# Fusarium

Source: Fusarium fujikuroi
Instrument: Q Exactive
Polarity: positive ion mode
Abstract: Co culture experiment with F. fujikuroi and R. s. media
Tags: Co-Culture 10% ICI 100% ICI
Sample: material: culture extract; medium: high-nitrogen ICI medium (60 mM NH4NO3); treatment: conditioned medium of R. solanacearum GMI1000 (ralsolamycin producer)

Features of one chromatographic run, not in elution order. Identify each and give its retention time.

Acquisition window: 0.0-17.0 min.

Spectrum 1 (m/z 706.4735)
- dominant (>30%): 87.045 [C4H7O2+]
- intermediate (5-30%): 57.071 [C4H9+]	73.030 [C3H5O2+]	89.061 [C4H9O2+]	100.113	121.065 [C8H9O+]	143.071	233.190 [C16H25O+]	277.217 [C18H29O2+]	497.326
- minor (<5%): 59.050	71.087	73.066	83.086	85.102	88.048	97.102	115.039 [C5H7O3+]	115.076	131.071	133.086 [C6H13O3+]	135.081	147.080	165.091 [C10H13O2+]	234.194	313.273	319.243	337.253 [C24H33O+]
Spectrum 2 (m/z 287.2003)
- dominant (>30%): 133.065 [C9H9O+]	177.091 [C11H13O2+]
- intermediate (5-30%): 73.066 [C4H9O+]	97.102 [C7H13+]	107.050 [C7H7O+]	109.102 [C8H13+]	111.045 [C6H7O2+]	125.097 [C8H13O+]	134.069	143.107 [C8H15O2+]	178.095
- minor (<5%): 55.055	57.071	69.071 [C5H9+]	71.087	83.086 [C6H11+]	95.086	101.060	105.071 [C8H9+]	107.086	111.117	129.055	149.097 [C10H13O+]	149.133 [C11H17+]	159.080	173.118	231.123	287.201 [C19H27O2+ (precursor)]
Spectrum 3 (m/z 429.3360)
- dominant (>30%): 81.071 [C6H9+]	95.086 [C7H11+]	105.071 [C8H9+]	107.086 [C8H11+]	127.076 [C7H11O2+]	143.071	163.148 [C12H19+]	429.338 [C28H45O3+ (precursor)]
- intermediate (5-30%): 73.066 [C4H9O+]	83.086 [C6H11+]	89.061	93.071 [C7H9+]	98.985	100.113	109.102 [C8H13+]	115.076 [C6H11O2+]	121.102 [C9H13+]	123.117 [C9H15+]	135.117 [C10H15+]	147.117 [C11H15+]	149.133 [C11H17+]	215.180 [C16H23+]	311.295 [C20H39O2+]	321.257	339.269 [C24H35O+ (C4H10O2 lost)]	340.271	357.279 [C24H37O2+ (C4H8O lost)]	427.295
Spectrum 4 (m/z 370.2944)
- dominant (>30%): 71.087 [C5H11+]	85.102 [C6H13+]	89.061	121.065 [C8H9O+]	133.086	165.091 [C10H13O2+]	227.128 [C12H19O4+]
- intermediate (5-30%): 57.071 [C4H9+]	81.071 [C6H9+]	93.071 [C7H9+]	95.086 [C7H11+]	105.071 [C8H9+]	107.086 [C8H11+]	109.102 [C8H13+]	121.102 [C9H13+]	122.069	123.117 [C9H15+]	135.117 [C10H15+]	139.076 [C8H11O2+]	147.081 [C10H11O+]	149.133 [C11H17+]	166.095	183.102 [C10H15O3+]	205.195 [C15H25+]	209.117	228.131
- minor (<5%): 72.090	87.081 [C5H11O+]
Spectrum 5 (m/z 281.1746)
- dominant (>30%): 83.050 [C5H7O+]
- intermediate (5-30%): 55.055 [C4H7+]	71.087 [C5H11+]	84.053	125.060 [C7H9O2+]	143.071	165.091 [C10H13O2+]	193.086 [C11H13O3+ (C5H12O lost)]	211.097 [C11H15O4+ (C5H10 lost)]	281.175 [C16H25O4+ (precursor)]
- minor (<5%): 57.071	69.071	73.066	81.071	95.086	97.065	105.070	109.102	111.081	115.076	126.063	135.081 [C9H11O+]	144.074	149.024	179.107	183.102	194.090	212.100
Spectrum 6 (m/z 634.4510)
- dominant (>30%): 89.061 [C4H9O2+]	100.113	133.086 [C6H13O3+]
- intermediate (5-30%): 57.071 [C4H9+]	59.050 [C3H7O+]	71.087 [C5H11+]	73.029 [C3H5O2+]	83.086 [C6H11+]	85.102 [C6H13+]	87.045 [C4H7O2+]	105.071 [C8H9+]	115.039 [C5H7O3+]	115.076 [C6H11O2+]	121.065 [C8H9O+]	135.081 [C9H11O+]	143.070	147.081 [C10H11O+]	149.097 [C10H13O+]	163.112 [C11H15O+]	165.091 [C10H13O2+]	177.113 [C8H17O4+]	209.117 [C12H17O3+]	247.206 [C17H27O+]	291.232 [C19H31O2+]	339.268 [C24H35O+]	355.263
- minor (<5%): 60.057	321.257
Spectrum 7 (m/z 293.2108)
- dominant (>30%): 95.086 [C7H11+]	107.086 [C8H11+]	109.102 [C8H13+]	121.102 [C9H13+]	123.117 [C9H15+]	135.117 [C10H15+]	149.133 [C11H17+]	205.195 [C15H25+ (C3H4O3 lost)]
- intermediate (5-30%): 57.071	69.071 [C5H9+]	81.071 [C6H9+]	83.086 [C6H11+]	93.071 [C7H9+]	96.090	97.102 [C7H13+]	105.070 [C8H9+]	111.117 [C8H15+]	119.086 [C9H11+]	122.105	133.102 [C10H13+]	147.117 [C11H15+]	150.136	161.133 [C12H17+]	163.148 [C12H19+]	176.054	195.102 [C11H15O3+ (C7H14 lost)]	206.199	219.175 [C15H23O+ (C3H6O2 lost)]
Spectrum 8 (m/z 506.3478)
- dominant (>30%): 321.258	339.268 [C24H35O+]	367.321 [C23H43O3+]	414.300 [C26H40NO3+ (C3H8O3 lost)]	415.303
- intermediate (5-30%): 69.071 [C5H9+]	76.040 [C2H6NO2+]	81.071 [C6H9+]	83.086 [C6H11+]	95.086 [C7H11+]	109.102 [C8H13+]	115.076 [C6H11O2+]	121.101 [C9H13+]	130.160 [C8H20N+]	135.117 [C10H15+]	143.071	145.050 [C6H9O4+]	147.117 [C11H15+]	149.132 [C11H17+]	158.081 [C7H12NO3+]	161.132 [C12H17+]	201.164 [C15H21+]	211.148 [C16H19+]	215.180 [C16H23+]	229.159 [C16H21O+]	322.261	340.272	365.306 [C23H41O3+]
Spectrum 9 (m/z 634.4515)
- dominant (>30%): 71.087 [C5H11+]	87.045 [C4H7O2+]	89.061 [C4H9O2+]	133.086 [C6H13O3+]	291.232 [C19H31O2+]
- intermediate (5-30%): 57.071 [C4H9+]	59.050 [C3H7O+]	73.029 [C3H5O2+]	73.066 [C4H9O+]	85.102 [C6H13+]	100.113	115.039 [C5H7O3+]	115.076 [C6H11O2+]	121.065 [C8H9O+]	135.081 [C9H11O+]	143.071	147.080 [C10H11O+]	165.091 [C10H13O2+]	177.113 [C8H17O4+]	218.103 [C9H16NO5+]	247.206 [C17H27O+]	248.209	292.235	321.259 [C24H33+]	339.269 [C24H35O+]
- minor (<5%): 149.097 [C10H13O+]	163.112 [C11H15O+]	209.117
Spectrum 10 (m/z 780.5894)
- dominant (>30%): 67.055 [C5H7+]	71.087 [C5H11+]	81.071 [C6H9+]	93.071 [C7H9+]	95.086 [C7H11+]	389.305 [C25H41O3+]
- intermediate (5-30%): 57.035	57.071 [C4H9+]	69.071 [C5H9+]	79.055 [C6H7+]	83.086 [C6H11+]	85.102 [C6H13+]	91.055 [C7H7+]	97.066 [C6H9O+]	97.102 [C7H13+]	105.070 [C8H9+]	107.086 [C8H11+]	109.102 [C8H13+]	119.086 [C9H11+]	121.102 [C9H13+]	135.081 [C9H11O+]	135.117 [C10H15+]	184.074 [C5H15NO4P+]	294.317 [C20H40N+]	307.299	337.252 [C17H38O4P+]	390.310	392.291
Spectrum 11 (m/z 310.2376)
- dominant (>30%): 95.086 [C7H11+]	107.086 [C8H11+]	109.102 [C8H13+]	121.102 [C9H13+]	123.117 [C9H15+]	149.133 [C11H17+]	205.196 [C15H25+]
- intermediate (5-30%): 57.071 [C4H9+]	67.055 [C5H7+]	69.071 [C5H9+]	81.071 [C6H9+]	83.086 [C6H11+]	85.066 [C5H9O+]	93.071 [C7H9+]	96.090	97.066 [C6H9O+]	97.102 [C7H13+]	105.070 [C8H9+]	111.117 [C8H15+]	119.086 [C9H11+]	122.105	133.102 [C10H13+]	135.117 [C10H15+]	147.117 [C11H15+]	161.133 [C12H17+]	163.148 [C12H19+]	206.199	237.112
Spectrum 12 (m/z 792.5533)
- dominant (>30%): 57.071 [C4H9+]	67.055 [C5H7+]	71.087 [C5H11+]	81.071 [C6H9+]	95.086 [C7H11+]	135.081 [C9H11O+]	173.096 [C12H13O+]	184.074 [C5H15NO4P+]	227.083 [C11H16O3P+]	229.080	651.535	652.540
- intermediate (5-30%): 79.055 [C6H7+]	83.086 [C6H11+]	85.102 [C6H13+]	91.055 [C7H7+]	93.071 [C7H9+]	97.102 [C7H13+]	105.070 [C8H9+]	109.102 [C8H13+]	117.055 [C5H9O3+]	117.070 [C9H9+]	119.086 [C9H11+]	131.086 [C10H11+]	145.102 [C11H13+]	209.118 [C12H17O3+]	228.087	230.084
Spectrum 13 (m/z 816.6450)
- dominant (>30%): 184.074 [C5H15NO4P+]
- intermediate (5-30%): 86.097 [C5H12N+]	89.061	134.097 [C9H12N+]	185.077	244.133 [C15H18NO2+]	260.129 [C15H18NO3+]	262.144 [C15H20NO3+]
- minor (<5%): 57.071	59.050	60.082	71.087 [C5H11+]	73.066	85.102	86.061	125.000	133.087	135.081	154.086	202.087 [C12H12NO2+]	216.139	220.097	232.134	234.149	245.136	263.147	278.138	362.195
Spectrum 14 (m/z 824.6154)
- dominant (>30%): 67.055 [C5H7+]	69.071 [C5H9+]	71.087 [C5H11+]	81.071 [C6H9+]	83.086 [C6H11+]	85.102 [C6H13+]	95.086 [C7H11+]	109.102 [C8H13+]	135.081 [C9H11O+]	683.597	684.598 [C44H78NO4+]
- intermediate (5-30%): 79.055 [C6H7+]	91.055 [C7H7+]	93.071 [C7H9+]	97.102 [C7H13+]	105.070 [C8H9+]	107.086 [C8H11+]	119.086 [C9H11+]	121.102 [C9H13+]	123.117 [C9H15+]	134.097 [C9H12N+]	173.096 [C12H13O+]	175.097 [C8H15O4+]	180.102 [C10H14NO2+]	227.083 [C11H16O3P+]	244.133 [C15H18NO2+]	262.145 [C15H20NO3+]	745.354
Spectrum 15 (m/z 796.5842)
- dominant (>30%): 57.071 [C4H9+]	67.055 [C5H7+]	71.087 [C5H11+]	81.071 [C6H9+]	83.087 [C6H11+]	85.102 [C6H13+]	91.055 [C7H7+]	93.071 [C7H9+]	95.086 [C7H11+]	109.102 [C8H13+]	119.086 [C9H11+]	135.081 [C9H11O+]	655.566 [C43H75O4+]	656.571
- intermediate (5-30%): 69.071 [C5H9+]	73.029 [C3H5O2+]	79.055 [C6H7+]	97.102 [C7H13+]	105.070 [C8H9+]	107.086 [C8H11+]	123.117 [C9H15+]	131.086 [C10H11+]	133.101 [C10H13+]	134.118 [C6H16NO2+]	203.180 [C15H23+]	337.253 [C24H33O+]	358.310	657.576
Spectrum 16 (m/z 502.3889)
- dominant (>30%): 146.118 [C7H16NO2+]	321.258	339.268 [C24H35O+]	484.379 [C31H50NO3+ (H2O lost)]
- intermediate (5-30%): 71.087	73.029	76.040	89.061	95.086 [C7H11+]	100.113 [C6H14N+]	107.086 [C8H11+]	109.102 [C8H13+]	115.039	121.102 [C9H13+]	133.086	135.117 [C10H15+]	147.120	161.133 [C12H17+]	211.149 [C16H19+]	213.164 [C16H21+]	215.180 [C16H23+]	225.163	228.160 [C12H22NO3+]	229.159 [C16H21O+]	322.264	340.272	397.269	485.381
Spectrum 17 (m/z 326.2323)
- dominant (>30%): 95.086 [C7H11+]	109.102 [C8H13+]	121.102 [C9H13+]	205.196 [C15H25+]
- intermediate (5-30%): 67.055 [C5H7+]	69.071 [C5H9+]	81.071 [C6H9+]	83.086 [C6H11+]	85.066 [C5H9O+]	93.071 [C7H9+]	96.090	97.066 [C6H9O+]	105.071 [C8H9+]	107.050 [C7H7O+]	107.086 [C8H11+]	113.097 [C7H13O+]	119.086 [C9H11+]	123.117 [C9H15+]	133.102 [C10H13+]	135.117 [C10H15+]	139.112 [C9H15O+]	147.117 [C11H15+]	149.133 [C11H17+]	161.133 [C12H17+]	163.148 [C12H19+]	175.149 [C13H19+]	203.180 [C15H23+]
- minor (<5%): 97.102 [C7H13+]

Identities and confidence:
1 (706.4735): Likely formula C36H64O12 ([M+NH4]+, ion C36H68NO12+). Retention time: 15.3 min.
Candidates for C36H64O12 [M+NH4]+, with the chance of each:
- 0.45 CCCCCCCCc1ccc(OCCOCCOCCOCCOCCOCCOCCOCCOCCOCCOC(C)=O)cc1
- 0.07 CCCCCCCCc1ccc(OCCOCCOCCOCCOCCOCCOCCOCCOCCOCCC(=O)OC)cc1
- 0.48 other
2 (287.2003): Composition C19H27O2+; not identified further. Retention time: 13.7 min.
3 (429.3360): Composition C28H45O3+; not identified further. Retention time: 14.3 min.
4 (370.2944): Likely formula C21H36O4 ([M+NH4]+, ion C21H40NO4+). Retention time: 15.6 min.
Candidates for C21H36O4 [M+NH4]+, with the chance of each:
- 0.30 CCCCCCC(C)(C)c1ccc(OCCOCCOCCO)cc1
- 0.70 other
5 (281.1746): Composition C16H25O4+; not identified further. (p = 1.00). Retention time: 13.0 min.
6 (634.4510): Composition C33H64NO10+; not identified further. (p = 1.00). Retention time: 15.6 min.
7 (293.2108): Composition C18H29O3+; not identified further. Retention time: 13.0 min.
8 (506.3478): Likely formula C29H47NO6 ([M+H]+, ion C29H48NO6+). (p = 0.95). Retention time: 13.2 min.
Candidates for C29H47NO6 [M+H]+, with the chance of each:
- 0.08 CCC(=O)OC1CC2C(CCC3CC(O)CCC32C)C2CCC(C(C)CCC(=O)NCC(=O)O)C12C
- 0.08 CCC(=O)OC1CCC2(C)C(CCC3C2CC(O)C2(C)C(C(C)CCC(=O)NCC(=O)O)CCC32)C1 (in silico)
- 0.84 other
9 (634.4515): Nonoxynol-9, CCCCCCCCCc1ccc(OCCOCCOCCOCCOCCOCCOCCOCCOCCO)cc1 or a close isomer (C33H60O10, [M+NH4]+). (p = 0.98). Retention time: 15.1 min.
Candidates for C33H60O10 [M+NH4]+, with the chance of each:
- 0.23 Nonoxynol-9, CCCCCCCCCc1ccc(OCCOCCOCCOCCOCCOCCOCCOCCOCCO)cc1
- 0.77 other
10 (780.5894): Composition C45H83NO7P+; not identified further. (p = 0.96). Retention time: 13.4 min.
11 (310.2376): Likely formula C18H28O3 ([M+NH4]+, ion C18H32NO3+). Retention time: 13.2 min.
12 (792.5533): Composition C45H79NO8P+; not identified further. Retention time: 13.4 min.
13 (816.6450): phosphatidylcholine; PC 38:1; C46H90NO8P; [M+H]+. Retention time: 14.9 min.
14 (824.6154): PE 42:4, C47H86NO8P, [M+H]+; phosphatidylethanolamine by its class-specific fragments. Retention time: 14.1 min.
15 (796.5842): [M+H]+ of PE 40:4, C45H82NO8P (rule-based lipid annotation). Retention time: 14.2 min.
16 (502.3889): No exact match. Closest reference: Ile-DCA, CCC(C)C(NC(=O)CCC(C)C1CCC2C3CCC4CC(O)CCC4(C)C3CC(O)C12C)C(=O)O ([M+H-H2O]+ 488.3734), shifted by +14.0157 (+CH2). That gives C31H52NO4+. Treat the relationship as a lead only. Retention time: 14.9 min.
17 (326.2323): Composition C18H32NO4+; not identified further. (p = 1.00). Retention time: 13.5 min.
